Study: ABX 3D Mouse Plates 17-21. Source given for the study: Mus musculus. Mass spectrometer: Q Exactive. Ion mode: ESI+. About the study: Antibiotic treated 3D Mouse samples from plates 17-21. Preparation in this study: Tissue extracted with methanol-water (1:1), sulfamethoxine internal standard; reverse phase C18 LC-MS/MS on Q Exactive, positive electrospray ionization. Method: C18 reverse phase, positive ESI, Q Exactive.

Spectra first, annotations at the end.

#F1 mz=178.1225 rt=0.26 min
178.1223 [999] "C11H16NO+ precursor"; 119.0490 [566] "C8H7O+ (C3H9N lost)"; 58.0655 [245] "C3H8N+"; 91.0542 [189] "C7H7+ (C4H9NO lost)"; 155.9745 [120]; 102.9481 [31]; 59.0732 [22]; 96.9376 [21]
#F2 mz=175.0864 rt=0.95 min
132.0806 [999] "C9H10N+ (HNCO lost)"; 175.0863 [842] "C10H11N2O+ precursor"; 158.0601 [675] "C10H8NO+ (NH3 lost)"; 57.0451 [406] "C2H5N2+"; 147.0916 [233] "C9H11N2+ (CO lost)"; 81.0449 [224] "C4H5N2+ (C6H6O lost)"; 130.0650 [216] "C9H8N+ (CH3NO lost)"; 118.0650 [202] "C8H8N+ (C2H3NO lost)"; 103.0540 [175] "C8H7+ (C2H4N2O lost)"; 117.0571 [170] "C8H7N+•"; 146.0598 [168] "C9H8NO+ (CH3N lost)"; 91.0540 [156] "C7H7+ (C3H4N2O lost)"; 151.9381 [151]; 115.0541 [143] "C9H7+ (CH4N2O lost)"; 125.0022 [49]; 133.0842 [45]; 100.0395 [32]; 73.9264 [30]
#F3 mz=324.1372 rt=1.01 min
106.0651 [999] "C7H8N+"; 324.1371 [620] "C15H22N3O3S+ precursor"; 174.0582 [567] "C7H12NO2S+"; 307.1100 [550] "C15H19N2O3S+ (NH3 lost)"; 175.0865 [522] "C10H11N2O+"; 160.0426 [473] "C6H10NO2S+"; 189.0690 [414] "C7H13N2O2S+"; 147.0915 [372] "C9H11N2+"; 128.0527 [336] "C6H10NS+"; 151.0865 [288] "C8H11N2O+"; 279.1155 [214] "C14H19N2O2S+ (CH3NO lost)"; 191.0847 [171] "C7H15N2O2S+"; 261.1046 [149] "C14H17N2OS+ (CH5NO2 lost)"; 134.0601 [148] "C8H8NO+"; 130.0687 [106] "C6H12NS+"; 91.0541 [106] "C7H7+"; 216.0844 [106] "C13H14NS+"; 87.0264 [96] "C4H7S+"; 132.0806 [91] "C9H10N+"; 262.0897 [78] "C14H16NO2S+ (CH6N2O lost)"; 100.0390 [77] "C4H6NO2+"; 69.0451 [75] "C3H5N2+"
#F4 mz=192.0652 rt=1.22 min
118.0649 [999] "C8H8N+ (C2H2O3 lost)"; 164.0704 [866] "C9H10NO2+ (CO lost)"; 91.0540 [665] "C7H7+"; 146.0598 [628] "C9H8NO+ (CH2O2 lost)"; 74.0237 [624] "C2H4NO2+"; 192.0655 [292] "C10H10NO3+ precursor"; 107.0486 [71] "C7H7O+ (C3H3NO2 lost)"; 115.0540 [70] "C9H7+ (CH3NO3 lost)"; 147.0263 [69]; 148.0756 [59] "C9H10NO+ (CO2 lost)"; 133.0647 [57] "C9H9O+ (CHNO2 lost)"; 147.0437 [55] "C9H7O2+ (CH3NO lost)"; 174.0578 [53]; 158.0602 [50]; 119.0490 [42] "C8H7O+ (C2H3NO2 lost)"; 169.9903 [40]; 92.0234 [36]; 178.8334 [36]
#F5 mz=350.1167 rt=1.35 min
106.0650 [999] "C7H8N+"; 160.0420 [295] "C6H10NO2S+"; 174.0549 [146] "C10H8NO2+"; 192.0469 [130] "C10H10NOS+"; 114.0000 [65] "C4H4NOS+"; 118.0650 [51] "C8H8N+"; 331.7250 [40]; 314.7983 [39]; 172.1397 [36]; 70.0652 [36] "C4H8N+"; 79.0543 [34] "C6H7+"; 55.0869 [32]
#F6 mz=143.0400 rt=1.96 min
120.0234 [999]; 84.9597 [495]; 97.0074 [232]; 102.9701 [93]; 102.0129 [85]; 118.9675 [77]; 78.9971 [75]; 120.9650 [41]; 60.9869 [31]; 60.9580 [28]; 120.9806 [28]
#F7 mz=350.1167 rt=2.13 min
106.0650 [999] "C7H8N+"; 160.0426 [200] "C6H10NO2S+"; 174.0548 [189] "C10H8NO2+"; 192.0477 [188] "C10H10NOS+"; 114.0006 [135] "C4H4NOS+"; 70.0653 [72] "C4H8N+"; 164.0528 [66] "C9H10NS+"; 114.0368 [62] "C5H8NS+"; 107.0687 [53]; 118.0655 [52] "C8H8N+"; 165.0664 [34] "C8H9N2O2+"; 146.0600 [30] "C9H8NO+"
#F8 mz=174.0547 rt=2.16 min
118.0649 [999] "C8H8N+ (C2O2 lost)"; 91.0541 [412] "C7H7+ (C3HNO2 lost)"; 174.0546 [341] "C10H8NO2+ precursor"; 146.0598 [275] "C9H8NO+ (CO lost)"; 119.0490 [124] "C8H7O+ (C2HNO lost)"; 119.0681 [45]; 128.0492 [26]; 117.0572 [23]; 130.0649 [20]
#F9 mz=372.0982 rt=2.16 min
182.0243 [999]; 196.0366 [895] "C10H7NNaO2+"; 213.0632 [228] "C10H10N2NaO2+"; 372.0984 [192] "C16H19N3NaO4S+ precursor"; 106.0650 [146] "C7H8N+"; 277.0937 [81] "C15H14N2NaO2+ (CH5NO2S lost)"; 300.1131 [66] "C14H19N3NaOS+ (C2O3 lost)"; 128.0469 [65] "C7H7NNa+"; 197.0401 [50]; 311.0811 [49] "C15H16N2NaO2S+ (CH3NO2 lost)"; 268.1407 [41]; 266.1258 [38] "C14H17N3NaO+"; 355.0716 [38] "C16H16N2NaO4S+ (NH3 lost)"; 223.0508 [35]; 267.0396 [35]; 183.0276 [30]; 214.0473 [29] "C10H9NNaO3+"; 344.1027 [28] "C15H19N3NaO3S+ (CO lost)"; 237.0639 [22] "C12H10N2NaO2+"
#F10 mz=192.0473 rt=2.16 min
114.0006 [999] "C4H4NOS+ (C6H6 lost)"; 164.0526 [303] "C9H10NS+ (CO lost)"; 74.0060 [223] "C2H4NS+"; 192.0474 [188] "C10H10NOS+ precursor"; 106.0650 [140] "C7H8N+ (C3H2OS lost)"; 118.0649 [119] "C8H8N+ (C2H2OS lost)"; 147.0260 [99] "C9H7S+ (CH3NO lost)"; 86.0059 [80] "C3H4NS+"; 121.0104 [55] "C7H5S+ (C3H5NO lost)"; 130.0649 [51] "C9H8N+ (CH2OS lost)"; 146.0598 [48] "C9H8NO+ (CH2S lost)"; 174.0546 [47]; 91.0541 [40]; 137.0417 [34]; 132.0807 [28]; 174.0370 [26]; 115.0044 [21]
#F11 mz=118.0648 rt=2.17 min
118.0649 [999] "C8H8N+ precursor"; 91.0541 [102] "C7H7+ (HCN lost)"; 76.9331 [25]; 59.0733 [25]; 58.0655 [19]; 95.0490 [12]; 94.9434 [7]; 53.0390 [6] "C4H5+ (C4H3N lost)"; 59.9306 [5]
#F12 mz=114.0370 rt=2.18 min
114.0370 [999] "C5H8NS+ precursor"; 86.0058 [520] "C3H4NS+ (C2H4 lost)"; 72.9373 [299]; 87.0262 [179] "C4H7S+ (HCN lost)"; 90.9475 [107]; 58.9954 [96] "C2H3S+ (C3H5N lost)"; 108.9582 [18]; 70.0653 [16]; 85.0106 [12]
#F13 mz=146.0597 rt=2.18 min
146.0598 [999] "C9H8NO+ precursor"; 118.0649 [313] "C8H8N+ (CO lost)"; 128.9505 [104]; 91.0541 [48] "C7H7+ (C2HNO lost)"; 122.0191 [26]; 88.9684 [23]; 55.9348 [20]; 119.0684 [14]; 70.9581 [10]; 117.0574 [9]; 128.0492 [7]; 123.9649 [7]
#F14 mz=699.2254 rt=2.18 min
106.0650 [999] "C7H8N+"; 160.0425 [322] "C6H10NO2S+"; 174.0547 [259] "C10H8NO2+"; 192.0474 [231] "C10H10NOS+"; 350.1164 [208]; 114.0006 [75] "C4H4NOS+"; 164.0527 [53] "C9H10NS+"; 70.0653 [43] "C4H8N+"; 114.0370 [33]; 107.0683 [31]; 211.0708 [26]; 191.0811 [23]; 118.0649 [23]; 333.0903 [22]
#F15 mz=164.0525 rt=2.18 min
164.0526 [999] "C9H10NS+ precursor"; 147.0260 [764] "C9H7S+ (NH3 lost)"; 137.0417 [538] "C8H9S+ (HCN lost)"; 130.0649 [430] "C9H8N+ (H2S lost)"; 121.0104 [386] "C7H5S+ (C2H5N lost)"; 118.0649 [243] "C8H8N+ (CH2S lost)"; 131.0729 [178] "C9H9N+•"; 86.0058 [161] "C3H4NS+ (C6H6 lost)"; 122.0597 [135]; 106.0650 [131] "C7H8N+ (C2H2S lost)"; 117.0571 [124] "C8H7N+•"; 91.0541 [124] "C7H7+ (C2H3NS lost)"; 58.9953 [106] "C2H3S+"; 68.0133 [100]; 103.0540 [97] "C8H7+ (CH3NS lost)"; 120.0806 [93] "C8H10N+ (CS lost)"; 135.0261 [80] "C8H7S+ (CH3N lost)"; 137.0704 [64]; 148.0293 [44]; 105.0697 [44] "C8H9+ (CHNS lost)"; 94.0649 [43] "C6H8N+ (C3H2S lost)"; 96.0443 [37]
#F16 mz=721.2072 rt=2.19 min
196.0365 [999] "C10H7NNaO2+"; 372.0982 [897]; 182.0243 [812]; 213.0631 [273] "C10H10N2NaO2+"; 373.1004 [91]; 106.0650 [57] "C7H8N+"; 311.0810 [54]; 277.0944 [51]; 197.0403 [49]; 300.1130 [46]; 267.0406 [46]; 128.0469 [42] "C7H7NNa+"; 268.1407 [25]; 214.0470 [24]
#F17 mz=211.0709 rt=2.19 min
165.0657 [999] "C8H9N2O2+ (CH2O2 lost)"; 137.0707 [500] "C7H9N2O+ (C2H2O3 lost)"; 122.0598 [331] "C7H8NO+ (C2H3NO3 lost)"; 193.0605 [245] "C9H9N2O3+ (H2O lost)"; 68.0133 [159] "C3H2NO+"; 211.0710 [135] "C9H11N2O4+ precursor"; 94.0650 [112] "C6H8N+"; 71.0494 [64] "C4H7O+"; 166.0691 [39]; 113.0344 [38]; 68.0497 [31]; 70.0656 [22]; 109.0758 [20]
#F18 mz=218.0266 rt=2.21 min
218.0268 [999] "C11H8NO2S+ precursor"; 162.0370 [674] "C9H8NS+ (C2O2 lost)"; 190.0316 [496] "C10H8NOS+ (CO lost)"; 121.0104 [417] "C7H5S+ (C4H3NO2 lost)"; 135.0262 [228] "C8H7S+ (C3HNO2 lost)"; 156.0445 [124] "C10H6NO+ (CH2OS lost)"; 185.0471 [111] "C11H7NO2+•"; 91.0540 [99]; 200.0159 [90] "C11H6NOS+ (H2O lost)"; 147.0259 [84] "C9H7S+ (C2HNO2 lost)"; 146.0594 [54] "C9H8NO+ (C2OS lost)"; 130.0652 [41] "C9H8N+ (C2O2S lost)"; 163.0406 [37]; 118.0653 [31] "C8H8N+ (C3O2S lost)"; 194.9427 [28]; 165.8925 [26]; 163.0205 [23]
#F19 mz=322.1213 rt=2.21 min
188.0611 [999]; 187.0533 [623] "C7H11N2O2S+"; 106.0649 [463] "C7H8N+"; 305.0947 [371] "C15H17N2O3S+ (NH3 lost)"; 322.1210 [260] "C15H20N3O3S+ precursor"; 277.0994 [226] "C14H17N2O2S+ (CH3NO lost)"; 259.0886 [220]; 120.0805 [161] "C8H10N+"; 160.0424 [150] "C6H10NO2S+"; 163.0863 [135] "C9H11N2O+"; 161.0705 [121] "C9H9N2O+"; 189.0682 [113]; 133.0758 [104] "C8H9N2+"; 276.1162 [99] "C14H18N3OS+ (CH2O2 lost)"; 116.0528 [93] "C5H10NS+"; 114.0371 [92] "C5H8NS+"; 143.0634 [89] "C6H11N2S+"; 190.0973 [89] "C10H12N3O+"; 162.0585 [85] "C6H12NO2S+"; 288.0680 [83]; 128.0528 [78] "C6H10NS+"; 141.0478 [74] "C6H9N2S+"
#F20 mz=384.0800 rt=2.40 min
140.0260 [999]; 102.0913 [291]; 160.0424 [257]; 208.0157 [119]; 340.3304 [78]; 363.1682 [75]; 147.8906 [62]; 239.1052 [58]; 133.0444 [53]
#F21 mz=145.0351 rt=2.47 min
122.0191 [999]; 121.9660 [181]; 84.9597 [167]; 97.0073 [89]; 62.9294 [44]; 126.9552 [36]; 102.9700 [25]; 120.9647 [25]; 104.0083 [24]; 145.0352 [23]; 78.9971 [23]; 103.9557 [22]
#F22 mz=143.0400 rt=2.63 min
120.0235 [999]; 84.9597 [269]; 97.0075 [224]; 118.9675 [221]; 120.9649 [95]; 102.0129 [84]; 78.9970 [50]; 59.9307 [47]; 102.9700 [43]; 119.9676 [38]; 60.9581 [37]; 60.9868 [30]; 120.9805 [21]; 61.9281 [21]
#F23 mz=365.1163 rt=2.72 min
160.0424 [999] "C6H10NO2S+"; 205.0967 [802] "C11H13N2O2+"; 365.1158 [744] "C17H21N2O5S+ precursor"; 233.0914 [696] "C12H13N2O3+"; 127.0499 [651] "C5H7N2O2+"; 178.0860 [544] "C10H12NO2+"; 333.0907 [474] "C16H17N2O4S+ (CH4O lost)"; 289.0996 [385] "C15H17N2O2S+ (C2H4O3 lost)"; 87.0262 [369] "C4H7S+"; 319.1098 [329] "C16H19N2O3S+ (CH2O2 lost)"; 114.0369 [295] "C5H8NS+"; 201.0656 [294] "C11H9N2O2+"; 305.0939 [278]; 118.0645 [275] "C8H8N+"; 285.1218 [268]; 219.0765 [255] "C11H11N2O3+"; 187.0532 [236] "C7H11N2O2S+"; 216.0653 [172] "C12H10NO3+"; 173.0703 [154] "C10H9N2O+"; 115.0209 [150] "C5H7OS+"; 91.0540 [146] "C7H7+"; 106.0652 [140] "C7H8N+"
#F24 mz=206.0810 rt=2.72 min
88.0392 [999] "C3H6NO2+"; 118.0649 [579] "C8H8N+ (C3H4O3 lost)"; 91.0541 [356] "C7H7+"; 178.0859 [296] "C10H12NO2+ (CO lost)"; 146.0597 [282] "C9H8NO+ (C2H4O2 lost)"; 161.0596 [216] "C10H9O2+ (CH3NO lost)"; 206.0809 [173] "C11H12NO3+ precursor"; 145.0756 [117]; 189.0541 [102] "C11H9O3+ (NH3 lost)"; 119.0489 [74] "C8H7O+ (C3H5NO2 lost)"; 60.0447 [70] "C2H6NO+"; 107.0488 [44] "C7H7O+ (C4H5NO2 lost)"; 121.0645 [39]; 119.0684 [32]
#F25 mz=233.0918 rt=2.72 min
173.0707 [999] "C10H9N2O+ (C2H4O2 lost)"; 233.0918 [973] "C12H13N2O3+ precursor"; 205.0967 [752] "C11H13N2O2+ (CO lost)"; 219.0761 [582] "C11H11N2O3+ (CH2 lost)"; 91.0541 [503] "C7H7+"; 145.0758 [487] "C9H9N2+ (C3H4O3 lost)"; 118.0649 [433] "C8H8N+"; 174.0784 [227] "C10H10N2O+•"; 216.0656 [210] "C12H10NO3+ (NH3 lost)"; 201.0649 [179] "C11H9N2O2+ (CH4O lost)"; 130.0652 [166] "C9H8N+"; 132.0444 [161] "C8H6NO+"; 95.0601 [149] "C5H7N2+"; 146.0596 [127] "C9H8NO+ (C3H5NO2 lost)"; 188.0704 [106] "C11H10NO2+ (CH3NO lost)"; 81.0446 [94] "C4H5N2+"; 116.0493 [86] "C8H6N+"; 102.0547 [86] "C4H8NO2+"; 176.0700 [72] "C10H10NO2+ (C2H3NO lost)"; 157.0760 [70] "C10H9N2+ (C2H4O3 lost)"; 156.0439 [68] "C10H6NO+ (C2H7NO2 lost)"; 115.0500 [67] "C4H7N2O2+"

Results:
F1 (178.1225): Composition C11H16NO+; not identified further. Confidence 1.00.
Candidates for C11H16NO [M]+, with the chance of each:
- (3-formylphenyl)methyl-trimethylazanium, C[N+](C)(C)Cc1cccc(C=O)c1 (0.18)
- (2-formylphenyl)methyl-trimethylazanium, C[N+](C)(C)Cc1ccccc1C=O (0.18)
- trimethyl(phenacyl)azanium, C[N+](C)(C)CC(=O)c1ccccc1 (0.16)
- (4-formylphenyl)methyl-trimethylazanium, C[N+](C)(C)Cc1ccc(C=O)cc1 (0.04)
- other (0.44)
F2 (175.0864): Composition C10H11N2O+; not identified further. Confidence 0.99.
F3 (324.1372): Composition C15H22N3O3S+; not identified further. Class: Carboxylic acids and derivatives.
F4 (192.0652): Composition C10H10NO3+; not identified further.
F5 (350.1167): Level 2: Ampicillin | C16H19N3O4S | [M+H]+ | C1(=O)C(N=C(O)C(N)c2ccccc2)C2SC(C)(C)C(C(=O)O)N12. (Lactams)
F6 (143.0400): Not annotated.
F7 (350.1167): C16H19N3O4S, seen as [M+H]+. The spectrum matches Ampicillin, C(N)(C(O)=NC1C(=O)N2C1SC(C)(C)C2C(=O)O)c1ccccc1 (MSI level 2). Belongs to Organoheterocyclic compounds / Lactams.
F8 (174.0547): Composition C10H8NO2+; not identified further. Possibly an in-source product of F7.
F9 (372.0982): Putatively Ampicillin (C16H19N3O4S, [M+Na]+): OC(=NC1C(=O)N2C1SC(C)(C)C2C(=O)O)C(N)c1ccccc1. Belongs to Organoheterocyclic compounds > Lactams.
F10 (192.0473): Composition C10H10NOS+; not identified further.
F11 (118.0648): Composition C8H8N+; not identified further.
F12 (114.0370): Composition C5H8NS+; not identified further. Confidence 0.99.
Candidates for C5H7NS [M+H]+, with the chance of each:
- 4,5-dimethylthiazole, Cc1ncsc1C (0.19)
- 4-ethenyl-4,5-dihydro-1,3-thiazole, C=CC1CSC=N1 (0.04)
- other (0.77)
F13 (146.0597): Composition C9H8NO+; not identified further. Class: Indoles and derivatives. Confidence 1.00.
F14 (699.2254): Composition C32H39N6O8S2+; not identified further. Class: Lactams. Confidence 1.00.
Candidates, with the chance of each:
- Ampicillin, CC1(C)SC2C(NC(=O)C(N)c3ccccc3)C(=O)N2C1C(=O)O as [2M+H]+ (0.30)
- CC1(C)SC(C(NC(=O)C(N)c2ccccc2)C(=O)NC(C(=O)NC2C(=O)N3C2SC(C)(C)C3C(=O)O)c2ccccc2)NC1C(=O)O as [M+H]+ (0.12)
- other (0.58)
F15 (164.0525): Composition C9H10NS+; not identified further.
F16 (721.2072): Composition C32H38N6NaO8S2+; not identified further. Class: Lactams.
F17 (211.0709): Ion C9H11N2O4+, likely [M+H]+ of C9H10N2O4; structure open.
F18 (218.0266): Composition C11H8NO2S+; not identified further.
F19 (322.1213): Ion C15H20N3O3S+; neutral C15H19N3O3S, RDBE 8; structure open.
F20 (384.0800): Not annotated.
F21 (145.0351): No annotation.
F22 (143.0400): No annotation.
F23 (365.1163): Ion C17H21N2O5S+, likely [M+H]+ of C17H20N2O5S; structure open.
F24 (206.0810): Composition C11H12NO3+; not identified further.
F25 (233.0918): Composition C12H13N2O3+; not identified further.
